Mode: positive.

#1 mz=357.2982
Very strong (50-100%): [121.1003 [C9H13+] / 69.0693 [C5H9+] / 95.0847 [C7H11+] / 83.0848 [C6H11+] / 81.0692 [C6H9+] / 135.1159 [C10H15+] / 67.0536 [C5H7+] / 97.1004 [C7H13+] / 57.0694 [C4H9+] / 55.0538 [C4H7+]]
ID: Lipid MG 18:1 (C21H40O4, [M+H]+); chains and positions are not fixed. Elutes at 13.7 min.

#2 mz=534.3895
Very strong (50-100%): [104.1063 [C5H14NO+]]
Medium (5-20%): [184.0723 [C5H15NO4P+] / 534.3876 [C28H57NO6P+ precursor] / 86.0958 [C5H12N+] / 124.9990 [C2H6O4P+]]
Weak (0-5%): [60.0804 [C3H10N+]]
ID: Composition C28H57NO6P+; not identified further. Likely class: Glycerophospholipids. Elutes at 13.7 min.

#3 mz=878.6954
Very strong (50-100%): [184.0724 [C5H15NO4P+]]
Strong (20-50%): [185.0757]
Medium (5-20%): [86.0956 [C5H12N+] / 124.9989 [C2H6O4P+] / 186.0769]
Weak (0-5%): [60.0802]
ID: [M+H]+ of PC O-44:5, C52H96NO7P (rule-based lipid annotation). Elutes at 13.7 min.

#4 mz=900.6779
Very strong (50-100%): [146.9807 [C2H5NaO4P+] / 86.0956 [C5H12N+]]
Strong (20-50%): [69.0692 [C5H9+] / 83.0848 [C6H11+] / 97.1003 [C7H13+] / 57.0694 [C4H9+] / 55.0538 [C4H7+] / 717.6111 / 841.6031 [C49H87NaO7P+ (loss of C3H9N)]]
Medium (5-20%): [71.0849 [C5H11+]]
ID: Lipid PC O-44:5 (C52H96NO7P, [M+Na]+); chains and positions are not fixed. This ion alone may not settle the call. Elutes at 13.7 min.

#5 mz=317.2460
Very strong (50-100%): [317.2457 [C21H33O2+ precursor] / 261.1835 [C17H25O2+ (loss of C4H8)]]
Strong (20-50%): [81.0691 [C6H9+] / 177.1630 [C13H21+ (loss of C8H12O2)] / 69.0692 [C5H9+] / 93.0690 [C7H9+] / 121.1001 [C9H13+ (loss of C12H20O2)] / 95.0847 [C7H11+] / 105.0691 [C8H9+] / 55.0538 [C4H7+]]
ID: Composition C21H33O2+; not identified further. Elutes at 13.7 min.

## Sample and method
Source: Homo sapiens
Mass spectrometer: Orbitrap Fusion Lumos
Extract: cold ethanol protein precipitation
Method: C18 HSS T3, positive mode
Material: plasma (NIST SRM 1950)
Title: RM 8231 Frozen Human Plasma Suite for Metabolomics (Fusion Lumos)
